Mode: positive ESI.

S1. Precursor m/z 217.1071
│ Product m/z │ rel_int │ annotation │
│ 83.0497 │ 15 │ C5H7O+ loss of C5H10O4 │
│ 85.0653 │ 3 │  │
│ 89.0602 │ 11 │ C4H9O2+ loss of C6H8O3 │
│ 101.0600 │ 14 │ C5H9O2+ loss of C5H8O3 │
│ 111.0443 │ 58 │ C6H7O2+ loss of C4H10O3 │
│ 112.0476 │ 5 │  │
│ 127.0755 │ 4 │ C7H11O2+ loss of C3H6O3 │
│ 129.0547 │ 25 │ C6H9O3+ loss of C4H8O2 │
│ 147.0649 │ 2 │  │
│ 155.0702 │ 100 │  │
│ 156.0735 │ 10 │  │
│ 173.0808 │ 92 │ C8H13O4+ loss of C2H4O │
│ 174.0841 │ 10 │  │
│ 199.0963 │ 11 │ C10H15O4+ loss of H2O │
│ 217.1068 │ 73 │ C10H17O5+ precursor │
Result: Ion formula C10H17O5+; adduct and structure open. May be an in-source fragment. Estimated probability 0.99. RT 6.2 min.

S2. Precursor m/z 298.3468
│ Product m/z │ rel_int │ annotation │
│ 102.1279 │ 1 │ C6H16N+ loss of C14H28 │
│ 184.2055 │ 1 │  │
│ 186.2215 │ 20 │ C12H28N+ loss of C8H16 │
│ 187.2249 │ 3 │  │
│ 298.3464 │ 100 │ C20H44N+ precursor │
Result: Ion formula C20H44N+; adduct and structure open. Estimated probability 0.97. RT 6.1 min.

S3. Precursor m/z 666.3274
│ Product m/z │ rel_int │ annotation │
│ 83.0496 │ 6 │ C5H7O+ │
│ 89.0601 │ 7 │ C4H9O2+ │
│ 103.0756 │ 31 │ C5H11O2+ │
│ 111.0442 │ 15 │ C6H7O2+ │
│ 127.0754 │ 4 │ C7H11O2+ │
│ 129.0546 │ 5 │ C6H9O3+ │
│ 133.0858 │ 5 │ C6H13O3+ │
│ 147.1014 │ 8 │ C7H15O3+ │
│ 155.0701 │ 100 │  │
│ 156.0734 │ 9 │  │
│ 173.0807 │ 27 │ C8H13O4+ │
│ 199.0961 │ 3 │  │
│ 217.1067 │ 32 │ C10H17O5+ │
│ 218.1101 │ 4 │  │
│ 261.1330 │ 3 │  │
│ 297.1902 │ 7 │ C13H29O7+ │
│ 389.1800 │ 4 │ C18H29O9+ │
│ 397.2117 │ 8 │  │
│ 433.2063 │ 4 │  │
│ 605.2801 │ 5 │ C28H45O14+ loss of C2H7NO │
│ 649.3054 │ 34 │ C30H49O15+ loss of NH3 │
│ 650.3088 │ 15 │  │
Result: Likely formula C30H48O15 ([M+NH4]+, ion C30H52NO15+). Likely class: Carboxylic acids and derivatives. Estimated probability 0.93. RT 6.1 min.
Chance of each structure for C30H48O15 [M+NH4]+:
  O=C1CCCCC(=O)OCCOCCOC(=O)CCCCC(=O)OCCOCCOC(=O)CCCCC(=O)OCCOCCO1 (in silico), p=21%
  none of these, p=79%

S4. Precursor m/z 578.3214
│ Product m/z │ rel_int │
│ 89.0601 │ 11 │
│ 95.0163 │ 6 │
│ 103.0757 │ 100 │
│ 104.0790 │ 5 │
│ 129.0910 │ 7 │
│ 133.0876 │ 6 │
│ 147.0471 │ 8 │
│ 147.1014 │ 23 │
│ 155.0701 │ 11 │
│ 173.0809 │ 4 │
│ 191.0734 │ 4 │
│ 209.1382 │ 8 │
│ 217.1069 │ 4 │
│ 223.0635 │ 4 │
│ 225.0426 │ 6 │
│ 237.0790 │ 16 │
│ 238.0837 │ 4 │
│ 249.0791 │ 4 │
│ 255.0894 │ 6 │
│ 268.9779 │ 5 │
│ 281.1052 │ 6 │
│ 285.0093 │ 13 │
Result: No annotation. RT 6.1 min.

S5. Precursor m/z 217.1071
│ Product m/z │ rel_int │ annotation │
│ 83.0497 │ 16 │ C5H7O+ loss of C5H10O4 │
│ 83.0861 │ 3 │  │
│ 85.0653 │ 3 │  │
│ 87.0446 │ 2 │  │
│ 89.0239 │ 2 │  │
│ 89.0602 │ 11 │ C4H9O2+ loss of C6H8O3 │
│ 101.0600 │ 14 │ C5H9O2+ loss of C5H8O3 │
│ 111.0443 │ 59 │ C6H7O2+ loss of C4H10O3 │
│ 112.0475 │ 5 │  │
│ 127.0754 │ 5 │ C7H11O2+ loss of C3H6O3 │
│ 129.0547 │ 24 │ C6H9O3+ loss of C4H8O2 │
│ 147.0650 │ 2 │  │
│ 155.0701 │ 100 │  │
│ 156.0736 │ 11 │  │
│ 173.0807 │ 90 │ C8H13O4+ loss of C2H4O │
│ 174.0840 │ 10 │  │
│ 199.0963 │ 11 │ C10H15O4+ loss of H2O │
│ 217.1068 │ 75 │ C10H17O5+ precursor │
Result: Ion formula C10H17O5+; adduct and structure open. May be an in-source fragment. Estimated probability 0.99. RT 6.0 min.

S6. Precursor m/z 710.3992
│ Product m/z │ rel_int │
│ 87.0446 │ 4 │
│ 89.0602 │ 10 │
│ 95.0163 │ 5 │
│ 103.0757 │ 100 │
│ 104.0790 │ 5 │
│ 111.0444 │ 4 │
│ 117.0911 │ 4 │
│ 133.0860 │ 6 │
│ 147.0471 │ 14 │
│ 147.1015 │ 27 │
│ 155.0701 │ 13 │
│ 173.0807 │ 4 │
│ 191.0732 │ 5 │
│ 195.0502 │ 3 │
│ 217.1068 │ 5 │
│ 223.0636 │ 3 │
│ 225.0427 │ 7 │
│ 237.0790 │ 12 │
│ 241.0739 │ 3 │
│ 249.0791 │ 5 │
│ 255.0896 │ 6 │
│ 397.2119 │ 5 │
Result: Unknown. RT 6.0 min.

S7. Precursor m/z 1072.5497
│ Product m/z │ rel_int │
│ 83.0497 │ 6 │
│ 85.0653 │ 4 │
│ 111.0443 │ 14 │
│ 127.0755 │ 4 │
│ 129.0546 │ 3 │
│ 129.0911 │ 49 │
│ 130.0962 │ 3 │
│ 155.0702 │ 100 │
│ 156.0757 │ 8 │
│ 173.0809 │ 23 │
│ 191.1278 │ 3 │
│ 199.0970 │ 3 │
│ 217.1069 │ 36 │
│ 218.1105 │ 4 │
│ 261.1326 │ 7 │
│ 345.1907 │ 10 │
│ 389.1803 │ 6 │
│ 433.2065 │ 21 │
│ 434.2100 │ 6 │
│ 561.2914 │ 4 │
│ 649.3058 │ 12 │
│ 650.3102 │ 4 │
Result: Unknown. RT 6.0 min.

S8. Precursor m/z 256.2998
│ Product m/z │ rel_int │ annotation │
│ 81.0713 │ 1 │  │
│ 83.0861 │ 1 │ C6H11+ loss of C11H27N │
│ 95.0860 │ 2 │  │
│ 97.1017 │ 1 │ C7H13+ loss of C10H25N │
│ 109.1015 │ 2 │  │
│ 111.1183 │ 1 │  │
│ 123.1171 │ 1 │  │
│ 135.1188 │ 1 │  │
│ 144.1746 │ 13 │ C9H22N+ loss of C8H16 │
│ 145.1780 │ 2 │  │
│ 186.2217 │ 1 │ C12H28N+ loss of C5H10 │
│ 220.2175 │ 1 │  │
│ 230.2476 │ 1 │  │
│ 240.2367 │ 1 │  │
│ 241.2160 │ 1 │  │
│ 256.2996 │ 100 │ C17H38N+ precursor │
Result: Ion formula C17H38N+; adduct and structure open. Estimated probability 1.00. RT 6.2 min.

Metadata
Species: Homo sapiens
Acquired on: Q Exactive
Study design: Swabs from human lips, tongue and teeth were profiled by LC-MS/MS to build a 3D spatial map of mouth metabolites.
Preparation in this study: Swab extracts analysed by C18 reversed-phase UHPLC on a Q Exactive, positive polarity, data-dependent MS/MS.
Method: C18 RP-UHPLC, Q Exactive, positive mode
Material: mouth swab
Project: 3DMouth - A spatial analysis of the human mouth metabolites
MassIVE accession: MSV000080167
